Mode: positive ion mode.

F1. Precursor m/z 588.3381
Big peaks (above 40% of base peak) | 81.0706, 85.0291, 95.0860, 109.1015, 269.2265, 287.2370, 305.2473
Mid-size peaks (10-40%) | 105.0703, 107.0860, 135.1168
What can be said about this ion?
Level 3: C29H46O11 | [M+NH4]+ | C=C1C(OC2OC(CO)C(O)C(O)C2O)CC2C(C)(C)C(O)CCC2(C)C1CCC(C)=CCOC(=O)CC(=O)O or isomer. (Lipids and lipid-like molecules > Prenol lipids). CE 27.5.

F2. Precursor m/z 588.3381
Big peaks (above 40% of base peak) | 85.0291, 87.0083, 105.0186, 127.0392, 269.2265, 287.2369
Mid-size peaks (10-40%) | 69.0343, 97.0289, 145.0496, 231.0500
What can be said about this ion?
Ion C29H50NO11+, likely [M+NH4]+ of C29H46O11; structure open. Class: Prenol lipids. CE 27.5.

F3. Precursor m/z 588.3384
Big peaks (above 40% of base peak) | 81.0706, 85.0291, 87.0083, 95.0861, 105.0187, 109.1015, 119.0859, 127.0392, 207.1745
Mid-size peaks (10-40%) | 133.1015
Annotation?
Ion C29H50NO11+, likely [M+NH4]+ of C29H46O11; structure open. Class: Prenol lipids. CE 27.5.

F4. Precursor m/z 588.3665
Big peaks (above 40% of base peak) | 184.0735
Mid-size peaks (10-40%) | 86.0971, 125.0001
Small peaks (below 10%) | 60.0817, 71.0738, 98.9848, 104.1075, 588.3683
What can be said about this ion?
Lipid PC 22:3 (C30H54NO8P, [M+H]+); chains and positions are not fixed. CE 27.5.

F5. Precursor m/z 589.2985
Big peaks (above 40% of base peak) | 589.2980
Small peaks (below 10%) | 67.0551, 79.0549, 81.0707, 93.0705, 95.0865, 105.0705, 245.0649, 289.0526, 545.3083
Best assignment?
Ion C30H46NaO10+, likely [M+Na]+ of C30H46O10; structure open. Class: Steroids and steroid derivatives. CE 27.5.

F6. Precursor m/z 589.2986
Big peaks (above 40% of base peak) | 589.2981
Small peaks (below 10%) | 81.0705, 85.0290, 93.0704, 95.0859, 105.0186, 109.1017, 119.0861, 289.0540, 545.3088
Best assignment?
Ion C30H46NaO10+, likely [M+Na]+ of C30H46O10; structure open. Class: Steroids and steroid derivatives. CE 27.5.

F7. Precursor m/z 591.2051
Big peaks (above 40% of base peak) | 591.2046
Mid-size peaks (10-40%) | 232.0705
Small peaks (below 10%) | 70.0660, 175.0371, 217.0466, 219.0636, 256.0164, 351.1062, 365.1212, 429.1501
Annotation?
Ion C27H36NaO13+, likely [M+Na]+ of C27H36O13; structure open. Class: Lignan glycosides. CE 27.5.
Candidates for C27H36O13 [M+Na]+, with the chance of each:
- Citrusin B, COc1cc(C(O)C(CO)Oc2c(OC)cc(C=CCO)cc2OC)ccc1OC1OC(CO)C(O)C(O)C1O: 0.50
- Guaiacylglycerol beta-sinapyl ether 7-O-glucoside, COc1cc(C(OC2OC(CO)C(O)C(O)C2O)C(CO)Oc2c(OC)cc(C=CCO)cc2OC)ccc1O: 0.04
- not listed: 0.46

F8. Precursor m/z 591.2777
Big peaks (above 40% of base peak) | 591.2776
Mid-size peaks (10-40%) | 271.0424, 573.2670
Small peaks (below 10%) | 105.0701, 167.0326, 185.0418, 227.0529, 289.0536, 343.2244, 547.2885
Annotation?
Ion C29H44NaO11+, likely [M+Na]+ of C29H44O11; structure open. CE 27.5.

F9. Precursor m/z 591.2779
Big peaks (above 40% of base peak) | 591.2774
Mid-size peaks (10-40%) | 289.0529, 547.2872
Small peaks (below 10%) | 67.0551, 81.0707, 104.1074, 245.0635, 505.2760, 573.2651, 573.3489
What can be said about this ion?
Ion C29H44NaO11+, likely [M+Na]+ of C29H44O11; structure open. CE 27.5.

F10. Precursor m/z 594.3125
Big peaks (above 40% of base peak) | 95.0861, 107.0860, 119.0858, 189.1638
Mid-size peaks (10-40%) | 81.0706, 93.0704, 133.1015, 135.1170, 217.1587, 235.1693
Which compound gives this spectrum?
Ion C27H48NO13+, likely [M+NH4]+ of C27H44O13; structure open. CE 27.5.

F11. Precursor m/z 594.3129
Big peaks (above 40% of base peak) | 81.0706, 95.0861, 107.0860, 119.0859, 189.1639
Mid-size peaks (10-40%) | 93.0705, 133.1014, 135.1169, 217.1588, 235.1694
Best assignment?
Ion C27H48NO13+, likely [M+NH4]+ of C27H44O13; structure open. CE 27.5.

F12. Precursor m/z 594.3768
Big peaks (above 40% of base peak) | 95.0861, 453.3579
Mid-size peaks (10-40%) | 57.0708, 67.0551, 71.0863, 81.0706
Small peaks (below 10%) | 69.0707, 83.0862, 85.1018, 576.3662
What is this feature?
The ion is C29H57NO9P+. Class: Glycerophospholipids. CE 27.5.

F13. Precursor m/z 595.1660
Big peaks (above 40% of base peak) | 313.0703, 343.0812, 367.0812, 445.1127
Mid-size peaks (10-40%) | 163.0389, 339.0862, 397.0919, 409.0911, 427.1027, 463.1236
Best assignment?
The ion is C27H31O15+. Class: Flavonoids. CE 27.5.

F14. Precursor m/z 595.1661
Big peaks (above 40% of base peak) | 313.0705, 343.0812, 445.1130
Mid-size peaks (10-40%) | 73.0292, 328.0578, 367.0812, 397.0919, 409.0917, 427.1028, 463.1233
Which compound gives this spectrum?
The ion is C27H31O15+. Class: Flavonoids. CE 27.5.

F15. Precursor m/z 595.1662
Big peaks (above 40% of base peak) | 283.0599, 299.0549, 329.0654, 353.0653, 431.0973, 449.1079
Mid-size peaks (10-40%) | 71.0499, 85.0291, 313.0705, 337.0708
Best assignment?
Level 3: related to the [M+H]+ ion of isovitexin 2''-O-rhamnoside, CC1OC(OC2C(c3c(O)cc4oc(-c5ccc(O)cc5)cc(=O)c4c3O)OC(CO)C(O)C2O)C(O)C(O)C1O, with +O (+15.9949 Da). That gives C27H30O15 ([M+H]+). Probably an extra oxygen (hydroxylated or oxidized form); the site is not known. The formula is firmer than the structure. CE 27.5.

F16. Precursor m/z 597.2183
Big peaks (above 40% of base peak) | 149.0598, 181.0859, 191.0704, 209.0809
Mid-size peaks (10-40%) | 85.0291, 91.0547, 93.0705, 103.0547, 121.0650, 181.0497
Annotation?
The ion is C28H37O14+. CE 27.5.

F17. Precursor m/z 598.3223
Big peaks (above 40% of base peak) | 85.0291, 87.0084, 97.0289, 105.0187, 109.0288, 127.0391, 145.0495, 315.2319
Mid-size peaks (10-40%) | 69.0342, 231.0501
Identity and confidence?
Ion C30H48NO11+, likely [M+NH4]+ of C30H44O11; structure open. CE 27.5.

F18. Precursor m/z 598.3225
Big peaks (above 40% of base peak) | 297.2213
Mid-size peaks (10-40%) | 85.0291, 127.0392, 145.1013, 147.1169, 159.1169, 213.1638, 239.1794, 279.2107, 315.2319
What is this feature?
Ion C30H48NO11+, likely [M+NH4]+ of C30H44O11; structure open. Class: Steroids and steroid derivatives. CE 27.5.

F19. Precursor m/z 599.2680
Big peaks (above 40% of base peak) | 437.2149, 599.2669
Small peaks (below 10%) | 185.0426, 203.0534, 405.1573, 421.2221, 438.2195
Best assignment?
The ion is C27H44NaO13+. CE 27.5.
Candidates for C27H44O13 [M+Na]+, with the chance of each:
- Atractyloside I, CC1=C(OC2OC(CO)C(O)C(O)C2O)C(=O)CC2(C)CCC(C(C)(C)OC3OC(CO)C(O)C(O)C3O)CC12: 0.12
- not listed: 0.88

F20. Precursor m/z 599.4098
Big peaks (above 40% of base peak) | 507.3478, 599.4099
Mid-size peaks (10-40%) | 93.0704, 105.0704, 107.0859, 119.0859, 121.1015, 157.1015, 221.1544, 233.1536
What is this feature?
The ion is C40H55O4+. Class: Prenol lipids. CE 27.5.

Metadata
Species named by the depositors: Sagittaria trifolia
Instrument: Q Exactive
Title: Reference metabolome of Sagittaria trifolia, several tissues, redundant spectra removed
